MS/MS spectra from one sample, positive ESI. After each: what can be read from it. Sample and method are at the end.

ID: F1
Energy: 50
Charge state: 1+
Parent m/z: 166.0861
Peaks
103.0543 0.16 C8H7+ (loss of CH5NO2)
120.0807 1.00 C8H10N+ (loss of CH2O2)
Assignment: Putatively Phenylalanine (C9H11NO2, [M+H]+): NC(Cc1ccccc1)C(=O)O. Belongs to Carboxylic acids and derivatives. RT 878 s.

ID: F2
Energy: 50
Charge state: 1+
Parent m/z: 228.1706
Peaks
54.0131 0.26
70.0651 0.55 C4H8N+
72.0807 0.38 C4H10N+
84.0807 0.79 C5H10N+
99.0919 0.50 C5H11N2+
112.0758 0.30 C6H10NO+
125.9664 0.33
127.0869 0.38 C6H11N2O+
157.0187 0.26
183.1486 0.48 C10H19N2O+ (loss of CH3NO)
211.1441 1.00 C11H19N2O2+ (loss of NH3)
Assignment: Composition C11H22N3O2+; not identified further. RT 879 s.

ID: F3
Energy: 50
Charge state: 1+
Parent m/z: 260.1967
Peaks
56.0497 0.04 C3H6N+
84.0808 1.00 C5H10N+
85.0839 0.06
86.0966 0.18 C5H12N+
110.0712 0.06 C5H8N3+
129.1021 0.05 C6H13N2O+
130.0861 0.09 C6H12NO2+
147.1120 0.09 C6H15N2O2+
Assignment: C12H26N3O3+; most likely C12H25N3O3 as [M+H]+. No structure assigned. Class: Carboxylic acids and derivatives. RT 879 s.

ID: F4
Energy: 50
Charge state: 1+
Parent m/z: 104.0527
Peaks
56.0494 1.00 C3H6N+ (loss of CH4S)
57.0333 0.07
58.0651 0.10 C3H8N+ (loss of CH2S)
61.0106 0.59 C2H5S+ (loss of C2H5N)
74.0600 0.07
87.0438 0.05
Assignment: Composition C4H10NS+; not identified further. May be an in-source fragment. RT 878 s.

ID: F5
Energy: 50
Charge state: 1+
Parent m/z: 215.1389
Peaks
60.0443 0.22 C2H6NO+
70.0650 0.14 C4H8N+
71.0684 0.08
84.0807 1.00 C5H10N+
85.0397 0.08 C3H5N2O+
129.1022 0.86 C6H13N2O+ (loss of C4H6O2)
199.1087 0.10
Assignment: Composition C10H19N2O3+; not identified further. Class: Carboxylic acids and derivatives. RT 878 s.

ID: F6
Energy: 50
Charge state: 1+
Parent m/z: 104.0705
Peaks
56.0494 1.00 C3H6N+ (loss of CH4O2)
57.0334 0.08 C3H5O+ (loss of CH5NO)
58.0652 0.10 C3H8N+ (loss of CH2O2)
61.0106 0.60
104.0704 0.08 C4H10NO2+ precursor
Assignment: Composition C4H10NO2+; not identified further. May be an in-source fragment. RT 879 s.

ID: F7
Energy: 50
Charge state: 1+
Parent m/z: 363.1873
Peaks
60.0444 0.30 C2H6NO+
84.0444 0.23 C4H6NO+
84.0808 1.00 C5H10N+
102.0551 0.18 C4H8NO2+
126.0552 0.19 C6H8NO2+
129.1024 0.34 C6H13N2O+
130.0862 0.45 C6H12NO2+
147.1127 0.23 C6H15N2O2+
154.0493 0.14 C7H8NO3+
189.0867 0.29 C7H13N2O4+
203.8764 0.11
Assignment: C14H27N4O7+; most likely C14H26N4O7 as [M+H]+. No structure assigned. Class: Polypeptides. RT 879 s.
Possible structures for C14H26N4O7 [M+H]+ (probability): Ser-Glu-Lys, NCCCCC(NC(=O)C(CCC(=O)O)NC(=O)C(N)CO)C(=O)O, p=0.44; none of these, p=0.56

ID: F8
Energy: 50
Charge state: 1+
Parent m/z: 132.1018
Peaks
41.0386 0.05 C3H5+ (loss of C3H9NO2)
44.0494 0.13 C2H6N+ (loss of C4H8O2)
56.0496 0.06
57.0334 0.19
58.0287 0.07
68.0494 0.05
69.0697 0.08 C5H9+ (loss of CH5NO2)
86.0601 0.07
86.0964 1.00 C5H12N+ (loss of CH2O2)
Assignment: Formula C6H13NO2, ion [M+H]+. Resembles Leucine (CC(C)CC(N)C(=O)O) but not peak for peak; possibly an isomer. Ambiguous: Norleucine (CCCCC(N)C(=O)O) fits too. (Organic acids and derivatives > Carboxylic acids and derivatives). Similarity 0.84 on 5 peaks. RT 878 s.

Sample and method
Acquired on: Thermo Orbitrap Exploris 240
Sample: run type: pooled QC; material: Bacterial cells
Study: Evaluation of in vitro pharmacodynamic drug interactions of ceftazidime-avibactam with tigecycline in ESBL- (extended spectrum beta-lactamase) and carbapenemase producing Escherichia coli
